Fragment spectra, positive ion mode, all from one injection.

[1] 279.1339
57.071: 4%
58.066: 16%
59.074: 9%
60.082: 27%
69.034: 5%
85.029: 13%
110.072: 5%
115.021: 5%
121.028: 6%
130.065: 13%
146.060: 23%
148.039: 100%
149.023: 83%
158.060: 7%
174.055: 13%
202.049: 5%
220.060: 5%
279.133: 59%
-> Ion formula probably C14H19N2O4+. Energy setting: 27.5.
Fragment ions: 279.133 C14H19N2O4+ precursor; 220.060 C11H10NO4+ (C3H9N lost); 174.055 C10H8NO2+ (C4H11NO2 lost); 158.060 C10H8NO+ (C4H11NO3 lost); 149.023 C8H5O3+ (C6H14N2O lost); 148.039 C8H6NO2+ (C6H13NO2 lost); 146.060 C9H8NO+ (C5H11NO3 lost); 130.065 C9H8N+ (C5H11NO4 lost); 121.028 C7H5O2+ (C7H14N2O2 lost); 85.029 C4H5O2+ (C10H14N2O2 lost); 69.034 C4H5O+; 60.082 C3H10N+; 58.066 C3H8N+; 57.071 C4H9+

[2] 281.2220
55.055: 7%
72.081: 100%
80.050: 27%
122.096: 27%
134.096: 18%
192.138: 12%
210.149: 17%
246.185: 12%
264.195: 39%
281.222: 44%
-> Composition C16H29N2O2+; not identified further. Energy setting: 27.5.
Fragment ions: 281.222 C16H29N2O2+ precursor; 264.195 C16H26NO2+ (NH3 lost); 246.185 C16H24NO+ (H2O + NH3 lost); 210.149 C12H20NO2+ (C4H9N lost); 192.138 C12H18NO+ (C4H11NO lost); 134.096 C9H12N+ (C7H17NO2 lost); 122.096 C8H12N+ (C8H17NO2 lost); 80.050 C5H6N+; 72.081 C4H10N+; 55.055 C4H7+

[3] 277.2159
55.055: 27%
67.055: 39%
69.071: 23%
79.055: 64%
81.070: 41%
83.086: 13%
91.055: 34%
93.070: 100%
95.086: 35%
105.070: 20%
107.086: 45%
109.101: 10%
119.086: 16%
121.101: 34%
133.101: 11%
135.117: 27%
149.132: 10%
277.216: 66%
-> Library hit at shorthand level: FA 18:3;O | C18H30O3 | [M+H-H2O]+. Belongs to fatty acid. Energy setting: 27.5.
Fragment ions: 277.216 C18H29O2+ precursor; 149.132 C11H17+ (C7H12O2 lost); 135.117 C10H15+ (C8H14O2 lost); 133.101 C10H13+ (C8H16O2 lost); 121.101 C9H13+ (C9H16O2 lost); 119.086 C9H11+ (C9H18O2 lost); 109.101 C8H13+ (C10H16O2 lost); 107.086 C8H11+ (C10H18O2 lost); 105.070 C8H9+ (C10H20O2 lost); 95.086 C7H11+ (C11H18O2 lost); 93.070 C7H9+ (C11H20O2 lost); 91.055 C7H7+ (C11H22O2 lost); 83.086 C6H11+ (C12H18O2 lost); 81.070 C6H9+ (C12H20O2 lost); 79.055 C6H7+ (C12H22O2 lost); 69.071 C5H9+; 67.055 C5H7+; 55.055 C4H7+

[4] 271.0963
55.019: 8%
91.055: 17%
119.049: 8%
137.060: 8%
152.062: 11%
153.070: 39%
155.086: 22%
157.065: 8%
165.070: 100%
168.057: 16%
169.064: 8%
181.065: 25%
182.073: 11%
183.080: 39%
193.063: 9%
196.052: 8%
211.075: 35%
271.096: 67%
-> Ion C16H15O4+, likely [M+H]+ of C16H14O4; structure open. Energy setting: 27.5.
Candidates for C16H14O4 [M+H]+, with the chance of each: COc1cc(C=Cc2ccc(O)c(C=O)c2)ccc1O: 9%; COc1cc(C=Cc2ccc(O)cc2)cc(C=O)c1O (in silico): 4%; something else: 87%
Fragment ions: 271.096 C16H15O4+ precursor; 211.075 C14H11O2+ (C2H4O2 lost); 183.080 C13H11O+ (C3H4O3 lost); 182.073 C13H10O+•; 181.065 C13H9O+ (C3H6O3 lost); 169.064 C12H9O+ (C4H6O3 lost); 168.057 C12H8O+•; 165.070 C13H9+ (C3H6O4 lost); 157.065 C11H9O+ (C5H6O3 lost); 155.086 C12H11+ (C4H4O4 lost); 153.070 C12H9+ (C4H6O4 lost); 152.062 C12H8+•; 137.060 C8H9O2+ (C8H6O2 lost); 119.049 C8H7O+ (C8H8O3 lost); 91.055 C7H7+ (C9H8O4 lost); 55.019 C3H3O+

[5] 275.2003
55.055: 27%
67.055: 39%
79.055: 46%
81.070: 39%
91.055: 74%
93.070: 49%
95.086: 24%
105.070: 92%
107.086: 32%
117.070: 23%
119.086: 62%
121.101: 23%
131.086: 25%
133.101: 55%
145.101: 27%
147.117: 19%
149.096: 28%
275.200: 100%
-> Composition C18H27O2+; not identified further. Class: Fatty Acyls. Energy setting: 27.5.
Fragment ions: 275.200 C18H27O2+ precursor; 149.096 C10H13O+ (C8H14O lost); 147.117 C11H15+ (C7H12O2 lost); 145.101 C11H13+ (C7H14O2 lost); 133.101 C10H13+ (C8H14O2 lost); 131.086 C10H11+ (C8H16O2 lost); 121.101 C9H13+ (C9H14O2 lost); 119.086 C9H11+ (C9H16O2 lost); 117.070 C9H9+ (C9H18O2 lost); 107.086 C8H11+ (C10H16O2 lost); 105.070 C8H9+ (C10H18O2 lost); 95.086 C7H11+ (C11H16O2 lost); 93.070 C7H9+ (C11H18O2 lost); 91.055 C7H7+ (C11H20O2 lost); 81.070 C6H9+ (C12H18O2 lost); 79.055 C6H7+ (C12H20O2 lost); 67.055 C5H7+; 55.055 C4H7+

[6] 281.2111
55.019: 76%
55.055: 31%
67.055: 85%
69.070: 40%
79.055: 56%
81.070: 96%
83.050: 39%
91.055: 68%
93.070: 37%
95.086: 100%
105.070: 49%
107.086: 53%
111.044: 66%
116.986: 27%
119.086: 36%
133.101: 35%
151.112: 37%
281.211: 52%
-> Composition C17H29O3+; not identified further. Energy setting: 27.5.
Fragment ions: 281.211 C17H29O3+ precursor; 151.112 C10H15O+ (C7H14O2 lost); 133.101 C10H13+ (C7H16O3 lost); 119.086 C9H11+ (C8H18O3 lost); 111.044 C6H7O2+ (C11H22O lost); 107.086 C8H11+ (C9H18O3 lost); 105.070 C8H9+ (C9H20O3 lost); 95.086 C7H11+ (C10H18O3 lost); 93.070 C7H9+ (C10H20O3 lost); 91.055 C7H7+ (C10H22O3 lost); 83.050 C5H7O+ (C12H22O2 lost); 81.070 C6H9+; 79.055 C6H7+; 69.070 C5H9+; 67.055 C5H7+; 55.055 C4H7+; 55.019 C3H3O+

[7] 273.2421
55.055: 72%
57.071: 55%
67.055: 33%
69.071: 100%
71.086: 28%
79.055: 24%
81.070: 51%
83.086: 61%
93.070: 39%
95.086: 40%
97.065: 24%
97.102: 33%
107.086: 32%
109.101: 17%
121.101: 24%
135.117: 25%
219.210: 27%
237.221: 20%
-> Ion C16H33O3+, likely [M+H]+ of C16H32O3; structure open. Class: Fatty Acyls. Energy setting: 27.5.
Fragment ions: 237.221 C16H29O+ (2 H2O lost); 219.210 C16H27+ (3 H2O lost); 135.117 C10H15+ (C6H18O3 lost); 121.101 C9H13+ (C7H20O3 lost); 109.101 C8H13+ (C8H20O3 lost); 107.086 C8H11+ (C8H22O3 lost); 97.102 C7H13+ (C9H20O3 lost); 97.065 C6H9O+ (C10H24O2 lost); 95.086 C7H11+ (C9H22O3 lost); 93.070 C7H9+ (C9H24O3 lost); 83.086 C6H11+ (C10H22O3 lost); 81.070 C6H9+ (C10H24O3 lost); 79.055 C6H7+ (C10H26O3 lost); 71.086 C5H11+; 69.071 C5H9+; 67.055 C5H7+; 57.071 C4H9+; 55.055 C4H7+

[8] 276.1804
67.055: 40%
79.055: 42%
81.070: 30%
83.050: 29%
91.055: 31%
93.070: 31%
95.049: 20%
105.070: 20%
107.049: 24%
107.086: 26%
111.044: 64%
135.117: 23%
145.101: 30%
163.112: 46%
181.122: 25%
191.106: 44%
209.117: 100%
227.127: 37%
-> Composition C13H26NO5+; not identified further. Energy setting: 27.5.
Fragment ions: 227.127 C12H19O4+ (CH7NO lost); 209.117 C12H17O3+ (CH9NO2 lost); 191.106 C12H15O2+ (CH11NO3 lost); 181.122 C11H17O2+ (C2H9NO3 lost); 163.112 C11H15O+ (C2H11NO4 lost); 145.101 C11H13+ (C2H13NO5 lost); 135.117 C10H15+ (C3H11NO5 lost); 111.044 C6H7O2+ (C7H19NO3 lost); 107.086 C8H11+ (C5H15NO5 lost); 107.049 C7H7O+ (C6H19NO4 lost); 105.070 C8H9+ (C5H17NO5 lost); 95.049 C6H7O+ (C7H19NO4 lost); 93.070 C7H9+ (C6H17NO5 lost); 91.055 C7H7+ (C6H19NO5 lost); 83.050 C5H7O+ (C8H19NO4 lost); 81.070 C6H9+ (C7H17NO5 lost); 79.055 C6H7+ (C7H19NO5 lost); 67.055 C5H7+

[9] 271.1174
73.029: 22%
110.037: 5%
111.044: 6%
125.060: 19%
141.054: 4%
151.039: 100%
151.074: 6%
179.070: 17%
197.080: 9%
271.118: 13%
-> Ion C13H19O6+, likely [M+H]+ of C13H18O6; structure open. Class: Organooxygen compounds. Energy setting: 27.5.
Candidates for C13H18O6 [M+H]+, with the chance of each: COc1cc(C(=O)CCOCC(O)CO)ccc1O (in silico): 18%; something else: 82%
Fragment ions: 271.118 C13H19O6+ precursor; 197.080 C10H13O4+ (C3H6O2 lost); 179.070 C10H11O3+ (C3H8O3 lost); 151.039 C8H7O3+ (C5H12O3 lost); 141.054 C7H9O3+ (C6H10O3 lost); 125.060 C7H9O2+ (C6H10O4 lost); 111.044 C6H7O2+ (C7H12O4 lost); 73.029 C3H5O2+ (C10H14O4 lost)

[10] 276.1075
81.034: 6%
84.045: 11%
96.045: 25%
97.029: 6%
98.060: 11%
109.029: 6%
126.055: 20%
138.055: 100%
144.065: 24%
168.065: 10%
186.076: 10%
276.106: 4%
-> Composition C11H18NO7+; not identified further. Class: Organooxygen compounds. Energy setting: 27.5.
Fragment ions: 276.106 C11H18NO7+ precursor; 186.076 C8H12NO4+ (C3H6O3 lost); 168.065 C8H10NO3+ (C3H8O4 lost); 144.065 C6H10NO3+ (C5H8O4 lost); 138.055 C7H8NO2+ (C4H10O5 lost); 126.055 C6H8NO2+ (C5H10O5 lost); 109.029 C6H5O2+ (C5H13NO5 lost); 98.060 C5H8NO+ (C6H10O6 lost); 97.029 C5H5O2+ (C6H13NO5 lost); 96.045 C5H6NO+ (C6H12O6 lost); 84.045 C4H6NO+ (C7H12O6 lost); 81.034 C5H5O+ (C6H13NO6 lost)

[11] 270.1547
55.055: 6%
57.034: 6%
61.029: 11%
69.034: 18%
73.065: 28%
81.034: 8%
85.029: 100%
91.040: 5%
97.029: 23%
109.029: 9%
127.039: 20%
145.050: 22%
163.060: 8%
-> Ion C10H24NO7+, likely [M+NH4]+ of C10H20O7; structure open. Energy setting: 27.5.
Candidates for C10H20O7 [M+NH4]+, with the chance of each: 2,3-Butanediol glucoside, CC(O)C(C)OC1OC(CO)C(O)C(O)C1O: 8%; 2-(3-hydroxybutoxy)-6-(hydroxymethyl)oxane-3,4,5-triol, CC(O)CCOC1OC(CO)C(O)C(O)C1O: 5%; something else: 87%
Fragment ions: 145.050 C6H9O4+ (C4H15NO3 lost); 127.039 C6H7O3+ (C4H17NO4 lost); 109.029 C6H5O2+ (C4H19NO5 lost); 97.029 C5H5O2+ (C5H19NO5 lost); 91.040 C3H7O3+ (C7H17NO4 lost); 85.029 C4H5O2+ (C6H19NO5 lost); 81.034 C5H5O+ (C5H19NO6 lost); 73.065 C4H9O+ (C6H15NO6 lost); 69.034 C4H5O+; 61.029 C2H5O2+; 57.034 C3H5O+; 55.055 C4H7+

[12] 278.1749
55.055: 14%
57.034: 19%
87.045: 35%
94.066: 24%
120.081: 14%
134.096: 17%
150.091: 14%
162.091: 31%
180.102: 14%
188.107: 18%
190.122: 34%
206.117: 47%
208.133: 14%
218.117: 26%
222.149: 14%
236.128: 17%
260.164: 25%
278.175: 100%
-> Composition C16H24NO3+; not identified further. Energy setting: 27.5.
Fragment ions: 278.175 C16H24NO3+ precursor; 260.164 C16H22NO2+ (H2O lost); 236.128 C13H18NO3+ (C3H6 lost); 222.149 C13H20NO2+ (C3H4O lost); 218.117 C13H16NO2+ (C3H8O lost); 208.133 C12H18NO2+ (C4H6O lost); 206.117 C12H16NO2+ (C4H8O lost); 190.122 C12H16NO+ (C4H8O2 lost); 188.107 C12H14NO+ (C4H10O2 lost); 180.102 C10H14NO2+ (C6H10O lost); 162.091 C10H12NO+ (C6H12O2 lost); 150.091 C9H12NO+ (C7H12O2 lost); 134.096 C9H12N+ (C7H12O3 lost); 120.081 C8H10N+ (C8H14O3 lost); 94.066 C6H8N+ (C10H16O3 lost); 87.045 C4H7O2+ (C12H17NO lost); 57.034 C3H5O+; 55.055 C4H7+

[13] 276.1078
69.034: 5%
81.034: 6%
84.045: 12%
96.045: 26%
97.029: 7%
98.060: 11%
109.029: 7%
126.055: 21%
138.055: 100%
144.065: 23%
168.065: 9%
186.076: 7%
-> Composition C11H18NO7+; not identified further. Class: Organooxygen compounds. Energy setting: 27.5.
Fragment ions: 186.076 C8H12NO4+ (C3H6O3 lost); 168.065 C8H10NO3+ (C3H8O4 lost); 144.065 C6H10NO3+ (C5H8O4 lost); 138.055 C7H8NO2+ (C4H10O5 lost); 126.055 C6H8NO2+ (C5H10O5 lost); 109.029 C6H5O2+ (C5H13NO5 lost); 98.060 C5H8NO+ (C6H10O6 lost); 97.029 C5H5O2+ (C6H13NO5 lost); 96.045 C5H6NO+ (C6H12O6 lost); 84.045 C4H6NO+ (C7H12O6 lost); 81.034 C5H5O+ (C6H13NO6 lost); 69.034 C4H5O+

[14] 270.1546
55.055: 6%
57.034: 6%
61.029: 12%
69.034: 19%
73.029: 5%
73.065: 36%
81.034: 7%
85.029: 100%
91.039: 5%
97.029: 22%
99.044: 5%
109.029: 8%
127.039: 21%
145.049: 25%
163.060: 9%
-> Ion C10H24NO7+, likely [M+NH4]+ of C10H20O7; structure open. Energy setting: 27.5.
Candidates for C10H20O7 [M+NH4]+, with the chance of each: 2,3-Butanediol glucoside, CC(O)C(C)OC1OC(CO)C(O)C(O)C1O: 8%; 2-(3-hydroxybutoxy)-6-(hydroxymethyl)oxane-3,4,5-triol, CC(O)CCOC1OC(CO)C(O)C(O)C1O: 5%; something else: 87%
Fragment ions: 145.049 C6H9O4+ (C4H15NO3 lost); 127.039 C6H7O3+ (C4H17NO4 lost); 109.029 C6H5O2+ (C4H19NO5 lost); 99.044 C5H7O2+ (C5H17NO5 lost); 97.029 C5H5O2+ (C5H19NO5 lost); 91.039 C3H7O3+ (C7H17NO4 lost); 85.029 C4H5O2+ (C6H19NO5 lost); 81.034 C5H5O+ (C5H19NO6 lost); 73.065 C4H9O+ (C6H15NO6 lost); 73.029 C3H5O2+ (C7H19NO5 lost); 69.034 C4H5O+; 61.029 C2H5O2+; 57.034 C3H5O+; 55.055 C4H7+

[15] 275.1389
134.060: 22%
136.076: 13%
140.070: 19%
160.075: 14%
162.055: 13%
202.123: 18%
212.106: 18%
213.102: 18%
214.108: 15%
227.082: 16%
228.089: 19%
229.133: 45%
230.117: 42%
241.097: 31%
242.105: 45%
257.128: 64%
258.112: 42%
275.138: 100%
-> Composition C15H19N2O3+; not identified further. Energy setting: 27.5.
Fragment ions: 275.138 C15H19N2O3+ precursor; 258.112 C15H16NO3+ (NH3 lost); 257.128 C15H17N2O2+ (H2O lost); 242.105 C14H14N2O2+•; 241.097 C14H13N2O2+ (CH6O lost); 230.117 C14H16NO2+ (CH3NO lost); 229.133 C14H17N2O+ (CH2O2 lost); 228.089 C13H12N2O2+•; 227.082 C13H11N2O2+ (C2H8O lost); 213.102 C13H13N2O+ (C2H6O2 lost); 212.106 C14H14NO+ (CH5NO2 lost); 202.123 C13H16NO+ (C2H3NO2 lost); 162.055 C9H8NO2+ (C6H11NO lost); 160.075 C10H10NO+ (C5H9NO2 lost); 140.070 C7H10NO2+ (C8H9NO lost); 136.076 C8H10NO+ (C7H9NO2 lost); 134.060 C8H8NO+ (C7H11NO2 lost)

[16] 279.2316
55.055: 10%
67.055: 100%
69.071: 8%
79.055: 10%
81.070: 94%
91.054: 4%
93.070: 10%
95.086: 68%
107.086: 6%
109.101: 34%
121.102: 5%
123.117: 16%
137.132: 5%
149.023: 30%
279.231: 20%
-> Composition C18H31O2+; not identified further. Class: Fatty Acyls. Energy setting: 27.5.
Fragment ions: 279.231 C18H31O2+ precursor; 137.132 C10H17+ (C8H14O2 lost); 123.117 C9H15+ (C9H16O2 lost); 121.102 C9H13+ (C9H18O2 lost); 109.101 C8H13+ (C10H18O2 lost); 107.086 C8H11+ (C10H20O2 lost); 95.086 C7H11+ (C11H20O2 lost); 93.070 C7H9+ (C11H22O2 lost); 91.054 C7H7+ (C11H24O2 lost); 81.070 C6H9+ (C12H22O2 lost); 79.055 C6H7+; 69.071 C5H9+; 67.055 C5H7+; 55.055 C4H7+

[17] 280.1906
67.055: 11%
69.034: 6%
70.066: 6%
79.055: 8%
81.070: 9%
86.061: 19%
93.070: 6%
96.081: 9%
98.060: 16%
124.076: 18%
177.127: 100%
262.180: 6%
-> Composition C16H26NO3+; not identified further. Energy setting: 27.5.
Fragment ions: 262.180 C16H24NO2+ (H2O lost); 177.127 C12H17O+ (C4H9NO2 lost); 124.076 C7H10NO+ (C9H16O2 lost); 98.060 C5H8NO+ (C11H18O2 lost); 96.081 C6H10N+ (C10H16O3 lost); 93.070 C7H9+ (C9H17NO3 lost); 86.061 C4H8NO+ (C12H18O2 lost); 81.070 C6H9+ (C10H17NO3 lost); 79.055 C6H7+; 70.066 C4H8N+; 69.034 C4H5O+; 67.055 C5H7+

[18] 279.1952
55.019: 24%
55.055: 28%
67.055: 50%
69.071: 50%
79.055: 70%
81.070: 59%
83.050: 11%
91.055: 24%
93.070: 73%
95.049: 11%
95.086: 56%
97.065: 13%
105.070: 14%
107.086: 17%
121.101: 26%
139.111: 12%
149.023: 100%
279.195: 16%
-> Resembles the [M+H]+ spectrum of FA 18:4 (m/z 277.2162); the precursor differs by +O -CH2. Ion C17H27O3+, neutral C17H26O3. The formula is firmer than the structure. Energy setting: 27.5.
Fragment ions: 279.195 C17H27O3+ precursor; 121.101 C9H13+ (C8H14O3 lost); 107.086 C8H11+ (C9H16O3 lost); 105.070 C8H9+ (C9H18O3 lost); 97.065 C6H9O+ (C11H18O2 lost); 95.086 C7H11+ (C10H16O3 lost); 95.049 C6H7O+ (C11H20O2 lost); 93.070 C7H9+ (C10H18O3 lost); 91.055 C7H7+ (C10H20O3 lost); 83.050 C5H7O+ (C12H20O2 lost); 81.070 C6H9+ (C11H18O3 lost); 79.055 C6H7+; 69.071 C5H9+; 67.055 C5H7+; 55.055 C4H7+; 55.019 C3H3O+

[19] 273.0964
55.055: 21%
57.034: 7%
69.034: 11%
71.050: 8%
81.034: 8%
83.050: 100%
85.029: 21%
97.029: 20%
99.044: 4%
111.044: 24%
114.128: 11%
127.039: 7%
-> Composition C12H17O7+; not identified further. Energy setting: 27.5.
Fragment ions: 127.039 C6H7O3+ (C6H10O4 lost); 111.044 C6H7O2+ (C6H10O5 lost); 99.044 C5H7O2+ (C7H10O5 lost); 97.029 C5H5O2+ (C7H12O5 lost); 85.029 C4H5O2+ (C8H12O5 lost); 83.050 C5H7O+ (C7H10O6 lost); 81.034 C5H5O+ (C7H12O6 lost); 71.050 C4H7O+; 69.034 C4H5O+; 57.034 C3H5O+; 55.055 C4H7+

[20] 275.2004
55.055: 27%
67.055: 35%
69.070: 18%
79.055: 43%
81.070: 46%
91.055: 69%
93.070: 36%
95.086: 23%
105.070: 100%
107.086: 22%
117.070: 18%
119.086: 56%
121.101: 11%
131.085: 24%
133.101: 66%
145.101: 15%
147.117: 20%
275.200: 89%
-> Composition C18H27O2+; not identified further. Class: Fatty Acyls. Energy setting: 27.5.
Fragment ions: 275.200 C18H27O2+ precursor; 147.117 C11H15+ (C7H12O2 lost); 145.101 C11H13+ (C7H14O2 lost); 133.101 C10H13+ (C8H14O2 lost); 131.085 C10H11+ (C8H16O2 lost); 121.101 C9H13+ (C9H14O2 lost); 119.086 C9H11+ (C9H16O2 lost); 117.070 C9H9+ (C9H18O2 lost); 107.086 C8H11+ (C10H16O2 lost); 105.070 C8H9+ (C10H18O2 lost); 95.086 C7H11+ (C11H16O2 lost); 93.070 C7H9+ (C11H18O2 lost); 91.055 C7H7+ (C11H20O2 lost); 81.070 C6H9+ (C12H18O2 lost); 79.055 C6H7+ (C12H20O2 lost); 69.070 C5H9+; 67.055 C5H7+; 55.055 C4H7+

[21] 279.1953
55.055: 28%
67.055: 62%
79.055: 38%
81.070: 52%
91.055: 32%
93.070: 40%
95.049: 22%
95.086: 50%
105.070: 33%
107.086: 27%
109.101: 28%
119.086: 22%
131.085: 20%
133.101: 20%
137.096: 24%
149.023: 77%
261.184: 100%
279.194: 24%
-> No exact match. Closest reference: FA 18:2;O3 ([M+H-2H2O]+ 293.2111), shifted by -14.0157 (-CH2). Ion formula C17H27O3+. The formula is firmer than the structure. Energy setting: 27.5.
Fragment ions: 279.194 C17H27O3+ precursor; 261.184 C17H25O2+ (H2O lost); 137.096 C9H13O+ (C8H14O2 lost); 133.101 C10H13+ (C7H14O3 lost); 131.085 C10H11+ (C7H16O3 lost); 119.086 C9H11+ (C8H16O3 lost); 109.101 C8H13+ (C9H14O3 lost); 107.086 C8H11+ (C9H16O3 lost); 105.070 C8H9+ (C9H18O3 lost); 95.086 C7H11+ (C10H16O3 lost); 95.049 C6H7O+ (C11H20O2 lost); 93.070 C7H9+ (C10H18O3 lost); 91.055 C7H7+ (C10H20O3 lost); 81.070 C6H9+ (C11H18O3 lost); 79.055 C6H7+; 67.055 C5H7+; 55.055 C4H7+

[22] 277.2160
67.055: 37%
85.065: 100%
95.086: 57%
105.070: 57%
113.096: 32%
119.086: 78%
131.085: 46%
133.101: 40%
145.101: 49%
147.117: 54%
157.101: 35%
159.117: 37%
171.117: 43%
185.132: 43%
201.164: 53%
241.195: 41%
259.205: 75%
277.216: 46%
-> Composition C18H29O2+; not identified further. Energy setting: 27.5.
Fragment ions: 277.216 C18H29O2+ precursor; 259.205 C18H27O+ (H2O lost); 241.195 C18H25+ (2 H2O lost); 201.164 C15H21+ (C3H8O2 lost); 159.117 C12H15+ (C6H14O2 lost); 147.117 C11H15+ (C7H14O2 lost); 145.101 C11H13+ (C7H16O2 lost); 133.101 C10H13+ (C8H16O2 lost); 131.085 C10H11+ (C8H18O2 lost); 119.086 C9H11+ (C9H18O2 lost); 113.096 C7H13O+ (C11H16O lost); 105.070 C8H9+ (C10H20O2 lost); 95.086 C7H11+ (C11H18O2 lost); 85.065 C5H9O+ (C13H20O lost); 67.055 C5H7+

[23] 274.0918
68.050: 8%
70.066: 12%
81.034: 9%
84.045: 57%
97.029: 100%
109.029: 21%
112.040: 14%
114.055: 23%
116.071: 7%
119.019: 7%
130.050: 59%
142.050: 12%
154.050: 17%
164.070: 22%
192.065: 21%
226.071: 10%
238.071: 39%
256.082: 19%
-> Composition C11H16NO7+; not identified further. Class: Carboxylic acids and derivatives. Energy setting: 27.5.
Candidates for C11H17NO8 [M+H-H2O]+, with the chance of each: N-Fructosyl pyroglutamate, O=C(O)C1CCC(=O)N1CC1(O)OC(CO)C(O)C1O: 12%; O=C(O)C1CCC(=O)N1CC1(O)OCC(O)C(O)C1O: 7%; O=C(CN1C(=O)CCC1C(=O)O)C(O)C(O)C(O)CO: 4%; something else: 77%
Fragment ions: 256.082 C11H14NO6+ (H2O lost); 238.071 C11H12NO5+ (2 H2O lost); 226.071 C10H12NO5+ (CH4O2 lost); 192.065 C10H10NO3+ (CH6O4 lost); 164.070 C9H10NO2+ (C2H6O5 lost); 154.050 C7H8NO3+ (C4H8O4 lost); 142.050 C6H8NO3+ (C5H8O4 lost); 130.050 C5H8NO3+ (C6H8O4 lost); 116.071 C5H10NO2+ (C6H6O5 lost); 114.055 C5H8NO2+ (C6H8O5 lost); 112.040 C5H6NO2+ (C6H10O5 lost); 109.029 C6H5O2+ (C5H11NO5 lost); 97.029 C5H5O2+ (C6H11NO5 lost); 84.045 C4H6NO+ (C7H10O6 lost); 81.034 C5H5O+ (C6H11NO6 lost); 70.066 C4H8N+; 68.050 C4H6N+

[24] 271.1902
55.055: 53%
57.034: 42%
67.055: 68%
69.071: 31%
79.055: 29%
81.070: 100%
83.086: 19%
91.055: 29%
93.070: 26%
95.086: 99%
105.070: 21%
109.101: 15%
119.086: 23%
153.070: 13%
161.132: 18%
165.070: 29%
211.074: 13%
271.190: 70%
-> Composition C15H27O4+; not identified further. Energy setting: 27.5.
Fragment ions: 271.190 C15H27O4+ precursor; 161.132 C12H17+ (C3H10O4 lost); 119.086 C9H11+ (C6H16O4 lost); 109.101 C8H13+ (C7H14O4 lost); 105.070 C8H9+ (C7H18O4 lost); 95.086 C7H11+ (C8H16O4 lost); 93.070 C7H9+ (C8H18O4 lost); 91.055 C7H7+ (C8H20O4 lost); 83.086 C6H11+ (C9H16O4 lost); 81.070 C6H9+ (C9H18O4 lost); 79.055 C6H7+ (C9H20O4 lost); 69.071 C5H9+; 67.055 C5H7+; 57.034 C3H5O+; 55.055 C4H7+

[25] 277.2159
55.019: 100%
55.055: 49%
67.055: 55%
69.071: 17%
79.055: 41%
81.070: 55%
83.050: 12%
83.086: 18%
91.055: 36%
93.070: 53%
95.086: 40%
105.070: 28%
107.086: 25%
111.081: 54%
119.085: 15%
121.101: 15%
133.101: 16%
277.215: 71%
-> Composition C18H29O2+; not identified further. Energy setting: 27.5.
Fragment ions: 277.215 C18H29O2+ precursor; 133.101 C10H13+ (C8H16O2 lost); 121.101 C9H13+ (C9H16O2 lost); 119.085 C9H11+ (C9H18O2 lost); 111.081 C7H11O+ (C11H18O lost); 107.086 C8H11+ (C10H18O2 lost); 105.070 C8H9+ (C10H20O2 lost); 95.086 C7H11+ (C11H18O2 lost); 93.070 C7H9+ (C11H20O2 lost); 91.055 C7H7+ (C11H22O2 lost); 83.086 C6H11+ (C12H18O2 lost); 83.050 C5H7O+ (C13H22O lost); 81.070 C6H9+ (C12H20O2 lost); 79.055 C6H7+ (C12H22O2 lost); 69.071 C5H9+; 67.055 C5H7+; 55.055 C4H7+; 55.019 C3H3O+

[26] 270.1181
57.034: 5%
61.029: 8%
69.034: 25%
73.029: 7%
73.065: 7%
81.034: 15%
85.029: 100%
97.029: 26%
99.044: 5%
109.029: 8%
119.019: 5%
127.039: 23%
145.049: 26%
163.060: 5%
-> Ion C9H20NO8+, likely [M+NH4]+ of C9H16O8; structure open. Energy setting: 27.5.
Fragment ions: 163.060 C6H11O5+ (C3H9NO3 lost); 145.049 C6H9O4+ (C3H11NO4 lost); 127.039 C6H7O3+ (C3H13NO5 lost); 109.029 C6H5O2+ (C3H15NO6 lost); 99.044 C5H7O2+ (C4H13NO6 lost); 97.029 C5H5O2+ (C4H15NO6 lost); 85.029 C4H5O2+ (C5H15NO6 lost); 81.034 C5H5O+ (C4H15NO7 lost); 73.065 C4H9O+ (C5H11NO7 lost); 73.029 C3H5O2+ (C6H15NO6 lost); 69.034 C4H5O+; 61.029 C2H5O2+; 57.034 C3H5O+

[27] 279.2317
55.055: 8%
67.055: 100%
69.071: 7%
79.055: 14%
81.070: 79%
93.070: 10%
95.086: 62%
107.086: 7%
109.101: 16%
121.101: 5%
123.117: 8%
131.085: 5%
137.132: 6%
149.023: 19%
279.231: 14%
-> Composition C18H31O2+; not identified further. Class: Fatty Acyls. Energy setting: 27.5.
Fragment ions: 279.231 C18H31O2+ precursor; 137.132 C10H17+ (C8H14O2 lost); 131.085 C10H11+ (C8H20O2 lost); 123.117 C9H15+ (C9H16O2 lost); 121.101 C9H13+ (C9H18O2 lost); 109.101 C8H13+ (C10H18O2 lost); 107.086 C8H11+ (C10H20O2 lost); 95.086 C7H11+ (C11H20O2 lost); 93.070 C7H9+ (C11H22O2 lost); 81.070 C6H9+ (C12H22O2 lost); 79.055 C6H7+; 69.071 C5H9+; 67.055 C5H7+; 55.055 C4H7+

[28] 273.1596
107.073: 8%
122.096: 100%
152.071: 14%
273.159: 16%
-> Composition C16H21N2O2+; not identified further. Energy setting: 27.5.
Fragment ions: 273.159 C16H21N2O2+ precursor; 152.071 C8H10NO2+ (C8H11N lost); 122.096 C8H12N+ (C8H9NO2 lost)

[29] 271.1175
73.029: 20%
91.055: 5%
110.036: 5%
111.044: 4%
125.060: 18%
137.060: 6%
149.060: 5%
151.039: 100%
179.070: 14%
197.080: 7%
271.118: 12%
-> Ion C13H19O6+, likely [M+H]+ of C13H18O6; structure open. Class: Organooxygen compounds. Energy setting: 27.5.
Candidates for C13H18O6 [M+H]+, with the chance of each: COc1cc(C(=O)CCOCC(O)CO)ccc1O (in silico): 18%; something else: 82%
Fragment ions: 271.118 C13H19O6+ precursor; 179.070 C10H11O3+ (C3H8O3 lost); 151.039 C8H7O3+ (C5H12O3 lost); 149.060 C9H9O2+ (C4H10O4 lost); 137.060 C8H9O2+ (C5H10O4 lost); 125.060 C7H9O2+ (C6H10O4 lost); 111.044 C6H7O2+ (C7H12O4 lost); 91.055 C7H7+ (C6H12O6 lost); 73.029 C3H5O2+ (C10H14O4 lost)

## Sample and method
Source given for the study: Cycas revoluta
Acquired on: Q Exactive
Title: Reference metabolome of Cycas revoluta, several tissues, redundant spectra removed
